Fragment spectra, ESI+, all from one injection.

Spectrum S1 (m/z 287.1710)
strong (>30%): 70.0650 [C4H8N+] 84.0443 [C4H6NO+] 110.0712 [C5H8N3+]
medium (5-30%): 71.0684 83.0602 [C4H7N2+] 84.0807 [C5H10N+] 85.0476 113.0707 [C5H9N2O+] 116.0705 [C5H10NO2+] 117.0740 129.1022 [C6H13N2O+] 147.1128 [C6H15N2O2+] 228.1059 244.1656 [C11H22N3O3+]
-> Ion C12H23N4O4+, likely [M+H]+ of C12H22N4O4; structure open. It comes off at 592 s. Energy setting: 50.

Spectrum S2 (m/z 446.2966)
strong (>30%): 84.0807 [C5H10N+] 129.1021 [C6H13N2O+]
medium (5-30%): 60.0443 [C2H6NO+] 70.0648 [C4H8N+] 72.0808 [C4H10N+] 86.0966 [C5H12N+] 216.1335 [C9H18N3O3+] 256.1661 [C12H22N3O3+] 297.1925 [C14H25N4O3+] 315.2040
weak (<5%): 139.0878 280.1648
-> Ion C20H40N5O6+, likely [M+H]+ of C20H39N5O6; structure open. It comes off at 592 s. Energy setting: 50.

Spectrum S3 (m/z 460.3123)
strong (>30%): 72.0807 [C4H10N+] 84.0807 [C5H10N+] 86.0964 [C5H12N+] 129.1022 [C6H13N2O+]
medium (5-30%): 55.0541 [C4H7+] 70.0651 [C4H8N+] 74.0600 [C3H8NO+] 130.0864 [C6H12NO2+] 147.1131 [C6H15N2O2+] 185.1653 [C10H21N2O+] 248.1608 [C10H22N3O4+]
weak (<5%): 64.0877 69.0697 242.1890 [C17H24N+]
-> The ion is C21H42N5O6+. It comes off at 592 s. Energy setting: 50.

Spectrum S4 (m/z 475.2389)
strong (>30%): 72.0806 [C4H10N+] 86.0964 [C5H12N+]
medium (5-30%): 55.0543 [C4H7+] 70.0288 [C3H4NO+] 84.0445 [C4H6NO+] 102.0547 [C4H8NO2+] 130.0504 [C5H8NO3+] 148.0607 [C5H10NO4+] 185.1655 [C10H21N2O+] 201.1216 217.0832 245.0772 [C9H13N2O6+] 263.0870 [C9H15N2O7+]
weak (<5%): 88.0394 [C3H6NO2+]
-> Ion C20H35N4O9+, likely [M+H]+ of C20H34N4O9; structure open. It comes off at 592 s. Energy setting: 50.

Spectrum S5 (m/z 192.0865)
strong (>30%): 56.0496 [C3H6N+] 57.0335 [C3H5O+] 70.0651 [C4H8N+] 100.0759 [C5H10NO+] 146.0811 [C6H12NO3+] 146.0955
medium (5-30%): 88.0391 [C3H6NO2+] 104.0705 [C4H10NO2+] 119.1312 143.0009 147.0995 188.0208
-> Ion C7H14NO5+, likely [M+H]+ of C7H13NO5; structure open. It comes off at 592 s. Energy setting: 50.
Candidates for C7H13NO5 [M+H]+, with the chance of each: 29% CC(NC(C(=O)O)C(C)O)C(=O)O; 25% CC(CO)NC(CC(=O)O)C(=O)O; 46% none of these

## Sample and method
Source: Escherichia coli
MS platform: Thermo Orbitrap Exploris 240
Strain: clinical isolate
Material: culture supernatant
Dose: 4x MIC
Time: 0 h
Dataset: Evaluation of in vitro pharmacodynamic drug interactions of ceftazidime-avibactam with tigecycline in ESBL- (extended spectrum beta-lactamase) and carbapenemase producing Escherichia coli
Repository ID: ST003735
